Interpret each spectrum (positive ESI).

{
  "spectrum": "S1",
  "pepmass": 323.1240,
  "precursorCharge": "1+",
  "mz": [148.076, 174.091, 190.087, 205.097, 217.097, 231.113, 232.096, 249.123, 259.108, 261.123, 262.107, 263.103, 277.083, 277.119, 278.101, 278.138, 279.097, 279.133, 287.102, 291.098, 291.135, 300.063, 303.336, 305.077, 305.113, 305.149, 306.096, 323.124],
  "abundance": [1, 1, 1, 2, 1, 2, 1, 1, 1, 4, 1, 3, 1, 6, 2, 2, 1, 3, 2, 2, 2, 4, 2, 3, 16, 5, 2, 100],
  "assignment": ["C9H10NO+", "", "C11H12NO2+", "C11H13N2O2+", "", "C13H15N2O2+", "", "C13H17N2O3+", "C14H15N2O3+", "C14H17N2O3+", "", "C13H15N2O4+", "C13H13N2O5+", "C14H17N2O4+", "", "", "", "", "", "C14H15N2O5+", "", "", "", "", "C15H17N2O5+", "", "", "C15H19N2O6+ precursor"]
}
The ion is C15H19N2O6+. RT = 1.6 min

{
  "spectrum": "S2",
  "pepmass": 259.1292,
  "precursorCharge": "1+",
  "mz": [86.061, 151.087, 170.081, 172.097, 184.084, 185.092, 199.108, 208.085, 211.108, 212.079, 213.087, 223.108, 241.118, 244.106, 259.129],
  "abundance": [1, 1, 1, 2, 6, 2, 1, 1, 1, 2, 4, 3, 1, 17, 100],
  "assignment": ["C4H8NO+", "", "C8H12NO3+", "C8H14NO3+", "C8H12N2O3+•", "C8H13N2O3+", "C9H15N2O3+", "", "C10H15N2O3+", "C9H12N2O4+•", "C9H13N2O4+", "C11H15N2O3+", "C11H17N2O4+", "C10H16N2O5+•", "C11H19N2O5+ precursor"]
}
C11H19N2O5+; most likely C11H18N2O5 as [M+H]+. No structure assigned. RT = 1.1 min.
Chance of each structure for C11H18N2O5 [M+H]+: aplysiapalythine C, CN=C1CC(O)(CO)CC(NCC(=O)O)=C1OC 29% | COC1=C(NC=C(O)CO)CC(O)(CO)CC1=N (in silico) 6% | not listed 65%

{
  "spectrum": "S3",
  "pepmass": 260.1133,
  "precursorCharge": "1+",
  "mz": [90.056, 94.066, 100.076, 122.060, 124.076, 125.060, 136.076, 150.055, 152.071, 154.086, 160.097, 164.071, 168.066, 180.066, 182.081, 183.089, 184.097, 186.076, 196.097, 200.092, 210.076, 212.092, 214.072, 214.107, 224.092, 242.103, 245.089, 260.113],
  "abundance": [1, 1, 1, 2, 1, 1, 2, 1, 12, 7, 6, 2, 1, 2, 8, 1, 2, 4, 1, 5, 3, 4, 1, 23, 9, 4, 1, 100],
  "assignment": ["C3H8NO2+", "C6H8N+", "C5H10NO+", "C7H8NO+", "C7H10NO+", "C7H9O2+", "C8H10NO+", "C8H8NO2+", "C8H10NO2+", "C8H12NO2+", "C7H14NO3+", "C9H10NO2+", "C8H10NO3+", "C9H10NO3+", "C9H12NO3+", "", "C9H14NO3+", "C8H12NO4+", "C10H14NO3+", "C9H14NO4+", "C10H12NO4+", "C10H14NO4+", "C9H12NO5+", "C10H16NO4+", "C11H14NO4+", "C11H16NO5+", "", "C11H18NO6+ precursor"]
}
C11H18NO6+; most likely C11H17NO6 as [M+H]+. No structure assigned. Class: Carboxylic acids and derivatives. RT = 1.3 min

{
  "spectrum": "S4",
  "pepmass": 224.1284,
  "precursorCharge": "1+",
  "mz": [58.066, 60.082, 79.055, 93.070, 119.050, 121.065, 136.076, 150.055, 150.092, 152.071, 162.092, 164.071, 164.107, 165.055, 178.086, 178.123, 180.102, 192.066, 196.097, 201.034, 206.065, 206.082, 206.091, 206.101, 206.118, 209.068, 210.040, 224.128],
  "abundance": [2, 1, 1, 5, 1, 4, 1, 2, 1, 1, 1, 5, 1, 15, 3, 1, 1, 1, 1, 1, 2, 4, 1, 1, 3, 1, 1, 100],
  "assignment": ["C3H8N+", "C3H10N+", "C6H7+", "C7H9+", "C8H7O+", "C8H9O+", "C8H10NO+", "C8H8NO2+", "C9H12NO+", "C8H10NO2+", "C10H12NO+", "C9H10NO2+", "C10H14NO+", "C9H9O3+", "C10H12NO2+", "C11H16NO+", "C10H14NO2+", "", "C10H14NO3+", "", "", "", "", "", "C12H16NO2+", "", "", "C12H18NO3+ precursor"]
}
The ion is C12H18NO3+. RT = 1.3 min

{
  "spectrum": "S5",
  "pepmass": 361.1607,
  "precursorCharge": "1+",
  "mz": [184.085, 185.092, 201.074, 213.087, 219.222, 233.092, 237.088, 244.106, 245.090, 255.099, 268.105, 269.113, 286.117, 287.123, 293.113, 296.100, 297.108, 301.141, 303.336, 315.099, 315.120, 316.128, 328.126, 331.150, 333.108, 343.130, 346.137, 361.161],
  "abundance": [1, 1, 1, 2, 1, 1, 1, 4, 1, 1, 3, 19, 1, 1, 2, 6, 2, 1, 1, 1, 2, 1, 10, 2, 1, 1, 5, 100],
  "assignment": ["", "C8H13N2O3+", "", "C9H13N2O4+", "", "", "", "C10H16N2O5+•", "", "", "C12H16N2O5+•", "C12H17N2O5+", "", "", "C14H17N2O5+", "C13H16N2O6+•", "C13H17N2O6+", "C13H21N2O6+", "", "", "C13H19N2O7+", "", "C14H20N2O7+•", "C14H23N2O7+", "", "", "C14H22N2O8+•", "C15H25N2O8+ precursor"]
}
C15H25N2O8+; most likely C15H24N2O8 as [M+H]+. No structure assigned. Class: Carboxylic acids and derivatives. RT = 1.5 min

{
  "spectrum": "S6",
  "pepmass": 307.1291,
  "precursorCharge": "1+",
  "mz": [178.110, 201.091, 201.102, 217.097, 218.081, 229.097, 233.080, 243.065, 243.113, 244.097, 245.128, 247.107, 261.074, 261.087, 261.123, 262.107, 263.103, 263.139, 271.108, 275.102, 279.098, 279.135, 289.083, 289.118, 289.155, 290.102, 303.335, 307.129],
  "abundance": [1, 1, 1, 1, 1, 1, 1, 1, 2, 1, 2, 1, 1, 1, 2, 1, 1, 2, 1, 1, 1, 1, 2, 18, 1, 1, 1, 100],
  "assignment": ["", "", "", "", "C12H12NO3+", "", "", "", "C14H15N2O2+", "", "C14H17N2O2+", "", "", "C13H13N2O4+", "", "", "", "C14H19N2O3+", "C15H15N2O3+", "", "C13H15N2O5+", "C14H19N2O4+", "", "C15H17N2O4+", "", "", "", "C15H19N2O5+ precursor"]
}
The ion is C15H19N2O5+. RT = 1.6 min

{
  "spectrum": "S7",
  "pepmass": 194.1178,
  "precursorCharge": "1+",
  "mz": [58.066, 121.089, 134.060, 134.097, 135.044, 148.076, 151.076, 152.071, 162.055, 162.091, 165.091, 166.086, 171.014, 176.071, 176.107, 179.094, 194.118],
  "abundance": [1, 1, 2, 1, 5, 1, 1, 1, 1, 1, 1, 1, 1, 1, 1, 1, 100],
  "assignment": ["C3H8N+", "C8H11N+•", "C8H8NO+", "C9H12N+", "C8H7O2+", "C9H10NO+", "C9H11O2+", "C8H10NO2+", "", "C10H12NO+", "C10H13O2+", "C9H12NO2+", "", "", "C11H14NO+", "C10H13NO2+•", "C11H16NO2+ precursor"]
}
The ion is C11H16NO2+. RT = 1.4 min

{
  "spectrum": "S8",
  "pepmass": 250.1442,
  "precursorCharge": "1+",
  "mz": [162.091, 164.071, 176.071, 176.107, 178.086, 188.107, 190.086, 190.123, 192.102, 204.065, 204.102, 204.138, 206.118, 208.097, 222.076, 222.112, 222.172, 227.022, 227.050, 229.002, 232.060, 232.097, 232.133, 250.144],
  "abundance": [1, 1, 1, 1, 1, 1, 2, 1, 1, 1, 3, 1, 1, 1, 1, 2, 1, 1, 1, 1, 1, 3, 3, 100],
  "assignment": ["C10H12NO+", "C9H10NO2+", "C10H10NO2+", "C11H14NO+", "C10H12NO2+", "C12H14NO+", "C11H12NO2+", "C12H16NO+", "C11H14NO2+", "", "C12H14NO2+", "C13H18NO+", "C12H16NO2+", "C11H14NO3+", "", "C12H16NO3+", "", "", "", "", "", "", "C14H18NO2+", "C14H20NO3+ precursor"]
}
The ion is C14H20NO3+. RT = 1.3 min

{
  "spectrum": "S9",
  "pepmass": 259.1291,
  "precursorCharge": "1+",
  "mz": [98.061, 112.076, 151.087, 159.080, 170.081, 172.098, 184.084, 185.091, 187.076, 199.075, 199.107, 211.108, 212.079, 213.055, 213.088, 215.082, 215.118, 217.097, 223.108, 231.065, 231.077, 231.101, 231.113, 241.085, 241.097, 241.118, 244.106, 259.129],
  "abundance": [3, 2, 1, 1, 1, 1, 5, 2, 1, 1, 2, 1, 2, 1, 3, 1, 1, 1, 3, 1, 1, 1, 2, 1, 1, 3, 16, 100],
  "assignment": ["C5H8NO+", "C6H10NO+", "C8H11N2O+", "", "C8H12NO3+", "C8H14NO3+", "C8H12N2O3+•", "", "", "", "", "C10H15N2O3+", "C9H12N2O4+•", "", "C9H13N2O4+", "", "", "", "C11H15N2O3+", "", "", "", "", "", "", "C11H17N2O4+", "C10H16N2O5+•", "C11H19N2O5+ precursor"]
}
C11H19N2O5+; most likely C11H18N2O5 as [M+H]+. No structure assigned. RT = 1.4 min.
Chance of each structure for C11H18N2O5 [M+H]+: aplysiapalythine C, CN=C1CC(O)(CO)CC(NCC(=O)O)=C1OC 29% | COC1=C(NC=C(O)CO)CC(O)(CO)CC1=N (in silico) 6% | not listed 65%

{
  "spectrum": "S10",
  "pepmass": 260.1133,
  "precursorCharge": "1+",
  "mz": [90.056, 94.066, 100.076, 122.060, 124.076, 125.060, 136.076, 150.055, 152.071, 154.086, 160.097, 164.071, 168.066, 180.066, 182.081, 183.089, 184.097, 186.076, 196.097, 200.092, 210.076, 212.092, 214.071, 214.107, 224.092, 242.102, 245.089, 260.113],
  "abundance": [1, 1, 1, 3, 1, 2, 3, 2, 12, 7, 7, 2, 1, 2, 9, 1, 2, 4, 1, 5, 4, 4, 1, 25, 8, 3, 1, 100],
  "assignment": ["C3H8NO2+", "C6H8N+", "C5H10NO+", "C7H8NO+", "C7H10NO+", "C7H9O2+", "C8H10NO+", "C8H8NO2+", "C8H10NO2+", "C8H12NO2+", "C7H14NO3+", "C9H10NO2+", "C8H10NO3+", "C9H10NO3+", "C9H12NO3+", "", "C9H14NO3+", "C8H12NO4+", "C10H14NO3+", "C9H14NO4+", "C10H12NO4+", "C10H14NO4+", "", "C10H16NO4+", "C11H14NO4+", "C11H16NO5+", "", "C11H18NO6+ precursor"]
}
C11H18NO6+; most likely C11H17NO6 as [M+H]+. No structure assigned. Class: Carboxylic acids and derivatives. RT = 1.2 min

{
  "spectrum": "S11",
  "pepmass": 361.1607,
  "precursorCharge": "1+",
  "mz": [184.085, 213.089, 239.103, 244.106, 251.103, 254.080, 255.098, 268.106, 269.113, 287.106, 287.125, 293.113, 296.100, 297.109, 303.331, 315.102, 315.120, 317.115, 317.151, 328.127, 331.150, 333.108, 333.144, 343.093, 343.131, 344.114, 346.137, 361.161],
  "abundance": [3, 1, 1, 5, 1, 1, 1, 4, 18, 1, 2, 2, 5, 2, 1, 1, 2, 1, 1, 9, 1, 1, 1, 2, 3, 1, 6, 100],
  "assignment": ["C8H12N2O3+•", "", "C11H15N2O4+", "C10H16N2O5+•", "C12H15N2O4+", "", "C11H15N2O5+", "C12H16N2O5+•", "C12H17N2O5+", "", "C12H19N2O6+", "C14H17N2O5+", "C13H16N2O6+•", "C13H17N2O6+", "", "", "C13H19N2O7+", "", "", "C14H20N2O7+•", "C14H23N2O7+", "", "", "", "", "", "", "C15H25N2O8+ precursor"]
}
C15H25N2O8+; most likely C15H24N2O8 as [M+H]+. No structure assigned. Class: Carboxylic acids and derivatives. RT = 1.6 min

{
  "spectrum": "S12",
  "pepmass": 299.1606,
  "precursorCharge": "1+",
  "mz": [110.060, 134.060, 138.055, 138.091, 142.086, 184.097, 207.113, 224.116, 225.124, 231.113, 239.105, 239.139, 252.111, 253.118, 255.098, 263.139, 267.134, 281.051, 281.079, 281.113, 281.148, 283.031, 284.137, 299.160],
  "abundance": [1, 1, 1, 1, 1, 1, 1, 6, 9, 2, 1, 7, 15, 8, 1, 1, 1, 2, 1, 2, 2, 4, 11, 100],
  "assignment": ["", "", "C7H8NO2+", "C8H12NO+", "C7H12NO2+", "", "", "C11H16N2O3+•", "C11H17N2O3+", "C13H15N2O2+", "", "C12H19N2O3+", "C12H16N2O4+•", "C12H17N2O4+", "C11H15N2O5+", "C14H19N2O3+", "C13H19N2O4+", "", "", "", "", "", "C13H20N2O5+•", "C14H23N2O5+ precursor"]
}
C14H23N2O5+; most likely C14H22N2O5 as [M+H]+. No structure assigned. Class: Carboxylic acids and derivatives. RT = 1.4 min

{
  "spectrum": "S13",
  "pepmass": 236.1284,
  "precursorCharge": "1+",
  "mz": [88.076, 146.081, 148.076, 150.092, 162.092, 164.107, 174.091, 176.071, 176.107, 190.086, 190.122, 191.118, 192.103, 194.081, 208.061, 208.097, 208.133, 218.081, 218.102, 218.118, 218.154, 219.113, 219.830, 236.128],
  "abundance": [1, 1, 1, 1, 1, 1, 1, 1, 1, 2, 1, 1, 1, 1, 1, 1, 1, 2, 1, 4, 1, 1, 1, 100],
  "assignment": ["C4H10NO+", "C6H12NO3+", "C9H10NO+", "C9H12NO+", "C10H12NO+", "C10H14NO+", "C11H12NO+", "C10H10NO2+", "C11H14NO+", "C11H12NO2+", "C12H16NO+", "", "C11H14NO2+", "C10H12NO3+", "", "C11H14NO3+", "", "", "", "C13H16NO2+", "", "", "", "C13H18NO3+ precursor"]
}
The ion is C13H18NO3+. RT = 1.5 min

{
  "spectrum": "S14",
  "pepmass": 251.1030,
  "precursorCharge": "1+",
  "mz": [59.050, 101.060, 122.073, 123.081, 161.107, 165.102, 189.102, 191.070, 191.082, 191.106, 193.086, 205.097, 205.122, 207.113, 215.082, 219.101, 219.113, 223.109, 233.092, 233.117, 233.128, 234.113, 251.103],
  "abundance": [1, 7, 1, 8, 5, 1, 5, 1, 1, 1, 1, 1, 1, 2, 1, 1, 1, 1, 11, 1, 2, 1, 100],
  "assignment": ["C3H7O+", "C5H9O2+", "", "C8H11O+", "C10H13N2+", "C9H13N2O+", "C11H13N2O+", "C11H11O3+", "C10H11N2O2+", "", "C11H13O3+", "C11H13N2O2+", "", "C11H15N2O2+", "C12H11N2O2+", "", "", "C11H15N2O3+", "C12H13N2O3+", "", "", "", "C12H15N2O4+ precursor"]
}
The ion is C12H15N2O4+. RT = 1.6 min

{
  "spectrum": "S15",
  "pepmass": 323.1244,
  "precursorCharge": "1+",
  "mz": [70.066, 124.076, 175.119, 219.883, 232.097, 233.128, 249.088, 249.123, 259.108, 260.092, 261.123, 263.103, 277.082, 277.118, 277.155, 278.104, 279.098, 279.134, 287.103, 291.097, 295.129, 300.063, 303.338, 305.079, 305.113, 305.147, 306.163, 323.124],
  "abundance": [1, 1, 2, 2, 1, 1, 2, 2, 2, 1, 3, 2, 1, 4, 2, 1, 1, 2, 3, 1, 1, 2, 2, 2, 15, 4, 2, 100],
  "assignment": ["C4H8N+", "C7H10NO+", "", "", "C13H14NO3+", "C13H17N2O2+", "C12H13N2O4+", "", "C14H15N2O3+", "C14H14NO4+", "", "C13H15N2O4+", "C13H13N2O5+", "C14H17N2O4+", "", "C14H16NO5+", "C13H15N2O5+", "C14H19N2O4+", "C15H15N2O4+", "", "C14H19N2O5+", "", "", "", "C15H17N2O5+", "", "", "C15H19N2O6+ precursor"]
}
The ion is C15H19N2O6+. RT = 1.4 min

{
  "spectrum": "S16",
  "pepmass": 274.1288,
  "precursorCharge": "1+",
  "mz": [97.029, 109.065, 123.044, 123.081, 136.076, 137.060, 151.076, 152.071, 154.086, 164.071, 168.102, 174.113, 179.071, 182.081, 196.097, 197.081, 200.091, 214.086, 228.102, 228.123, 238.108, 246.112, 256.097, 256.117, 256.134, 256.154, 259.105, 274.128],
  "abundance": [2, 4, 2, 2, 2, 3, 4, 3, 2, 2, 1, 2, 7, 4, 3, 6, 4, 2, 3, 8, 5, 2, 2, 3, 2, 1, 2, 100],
  "assignment": ["C5H5O2+", "C7H9O+", "C7H7O2+", "C8H11O+", "C8H10NO+", "C8H9O2+", "C9H11O2+", "C8H10NO2+", "C8H12NO2+", "C9H10NO2+", "C9H14NO2+", "C8H16NO3+", "C10H11O3+", "C9H12NO3+", "C10H14NO3+", "C10H13O4+", "C9H14NO4+", "", "", "C11H18NO4+", "C12H16NO4+", "", "", "", "", "", "C11H17NO6+•", "C12H20NO6+ precursor"]
}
The ion is C12H20NO6+. RT = 1.6 min

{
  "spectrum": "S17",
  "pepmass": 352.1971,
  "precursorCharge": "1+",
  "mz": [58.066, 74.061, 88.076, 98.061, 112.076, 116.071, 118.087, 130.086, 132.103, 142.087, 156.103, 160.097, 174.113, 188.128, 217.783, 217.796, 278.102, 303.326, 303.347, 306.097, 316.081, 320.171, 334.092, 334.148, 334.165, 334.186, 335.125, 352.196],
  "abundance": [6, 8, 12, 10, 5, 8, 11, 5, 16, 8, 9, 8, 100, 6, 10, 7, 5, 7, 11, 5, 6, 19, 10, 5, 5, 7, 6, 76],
  "assignment": ["C3H8N+", "C3H8NO+", "C4H10NO+", "C5H8NO+", "C6H10NO+", "C5H10NO2+", "C5H12NO2+", "C6H12NO2+", "C6H14NO2+", "C7H12NO2+", "C8H14NO2+", "C7H14NO3+", "C8H16NO3+", "C9H18NO3+", "", "", "", "", "", "", "", "C14H26NO7+", "", "", "", "C15H28NO7+", "", "C15H30NO8+ precursor"]
}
Ion formula probably C15H30NO8+. RT = 1.4 min

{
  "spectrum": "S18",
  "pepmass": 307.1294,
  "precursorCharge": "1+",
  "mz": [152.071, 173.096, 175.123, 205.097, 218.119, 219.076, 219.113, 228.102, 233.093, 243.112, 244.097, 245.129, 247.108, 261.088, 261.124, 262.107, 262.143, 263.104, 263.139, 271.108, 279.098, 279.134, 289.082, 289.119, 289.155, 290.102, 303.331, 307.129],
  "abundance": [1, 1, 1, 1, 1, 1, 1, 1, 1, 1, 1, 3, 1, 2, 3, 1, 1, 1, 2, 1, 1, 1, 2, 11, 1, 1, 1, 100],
  "assignment": ["C8H10NO2+", "C12H13O+", "C11H15N2+", "C11H13N2O2+", "C13H16NO2+", "C11H11N2O3+", "C12H15N2O2+", "C14H14NO2+", "C12H13N2O3+", "", "C14H14NO3+", "C14H17N2O2+", "C13H15N2O3+", "C13H13N2O4+", "C14H17N2O3+", "", "", "C13H15N2O4+", "C14H19N2O3+", "", "C13H15N2O5+", "C14H19N2O4+", "", "C15H17N2O4+", "", "", "", "C15H19N2O5+ precursor"]
}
The ion is C15H19N2O5+. RT = 1.5 min

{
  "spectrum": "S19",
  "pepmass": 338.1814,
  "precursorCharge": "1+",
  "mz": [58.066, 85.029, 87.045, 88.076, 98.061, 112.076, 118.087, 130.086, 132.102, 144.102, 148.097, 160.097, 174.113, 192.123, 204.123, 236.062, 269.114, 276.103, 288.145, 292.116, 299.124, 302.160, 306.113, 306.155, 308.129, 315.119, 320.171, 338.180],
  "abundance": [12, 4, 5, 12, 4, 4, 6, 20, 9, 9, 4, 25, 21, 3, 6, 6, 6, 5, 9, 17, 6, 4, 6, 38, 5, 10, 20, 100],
  "assignment": ["C3H8N+", "C4H5O2+", "C4H7O2+", "C4H10NO+", "C5H8NO+", "C6H10NO+", "C5H12NO2+", "C6H12NO2+", "C6H14NO2+", "C7H14NO2+", "C6H14NO3+", "C7H14NO3+", "C8H16NO3+", "C8H18NO4+", "C9H18NO4+", "", "", "", "C13H22NO6+", "", "", "C14H24NO6+", "", "C13H24NO7+", "", "", "C14H26NO7+", "C14H28NO8+ precursor"]
}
C14H28NO8+; most likely C14H27NO8 as [M+H]+. No structure assigned. RT = 1.0 min

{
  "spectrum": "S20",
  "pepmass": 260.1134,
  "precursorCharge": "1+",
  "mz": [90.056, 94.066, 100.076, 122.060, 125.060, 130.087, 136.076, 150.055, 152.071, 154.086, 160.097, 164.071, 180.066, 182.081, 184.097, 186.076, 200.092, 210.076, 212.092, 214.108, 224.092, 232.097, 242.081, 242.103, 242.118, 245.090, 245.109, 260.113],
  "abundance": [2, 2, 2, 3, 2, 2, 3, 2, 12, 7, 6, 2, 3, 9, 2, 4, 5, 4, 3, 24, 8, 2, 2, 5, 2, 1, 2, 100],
  "assignment": ["C3H8NO2+", "C6H8N+", "C5H10NO+", "C7H8NO+", "C7H9O2+", "C6H12NO2+", "C8H10NO+", "C8H8NO2+", "C8H10NO2+", "C8H12NO2+", "C7H14NO3+", "C9H10NO2+", "C9H10NO3+", "C9H12NO3+", "C9H14NO3+", "C8H12NO4+", "C9H14NO4+", "C10H12NO4+", "C10H14NO4+", "C10H16NO4+", "C11H14NO4+", "", "", "C11H16NO5+", "", "", "", "C11H18NO6+ precursor"]
}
C11H18NO6+; most likely C11H17NO6 as [M+H]+. No structure assigned. Class: Carboxylic acids and derivatives. RT = 1.4 min

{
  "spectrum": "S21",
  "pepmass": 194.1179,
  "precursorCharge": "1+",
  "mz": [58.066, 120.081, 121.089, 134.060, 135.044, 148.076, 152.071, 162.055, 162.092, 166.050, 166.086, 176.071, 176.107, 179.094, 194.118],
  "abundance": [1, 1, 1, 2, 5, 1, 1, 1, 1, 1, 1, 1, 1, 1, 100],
  "assignment": ["C3H8N+", "C8H10N+", "C8H11N+•", "C8H8NO+", "C8H7O2+", "C9H10NO+", "C8H10NO2+", "", "C10H12NO+", "", "C9H12NO2+", "", "C11H14NO+", "C10H13NO2+•", "C11H16NO2+ precursor"]
}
The ion is C11H16NO2+. RT = 1.5 min

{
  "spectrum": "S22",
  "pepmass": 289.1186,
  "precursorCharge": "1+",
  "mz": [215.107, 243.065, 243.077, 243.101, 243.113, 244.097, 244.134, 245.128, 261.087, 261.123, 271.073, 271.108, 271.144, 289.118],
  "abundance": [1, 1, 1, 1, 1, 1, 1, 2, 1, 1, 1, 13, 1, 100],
  "assignment": ["", "", "C13H11N2O3+", "", "C14H15N2O2+", "C14H14NO3+", "", "", "C13H13N2O4+", "C14H17N2O3+", "", "C15H15N2O3+", "", "C15H17N2O4+ precursor"]
}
The ion is C15H17N2O4+. RT = 1.6 min

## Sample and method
Listed for the study as a whole: Synechococcus, environmental samples
MS platform: Orbitrap QExactive HF
Preparation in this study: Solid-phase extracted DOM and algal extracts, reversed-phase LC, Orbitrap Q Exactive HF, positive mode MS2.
Material: marine DOM
Dataset: DOM Interlab-LCMS 2021 - lab15
Keywords: DOM, Interlab Study
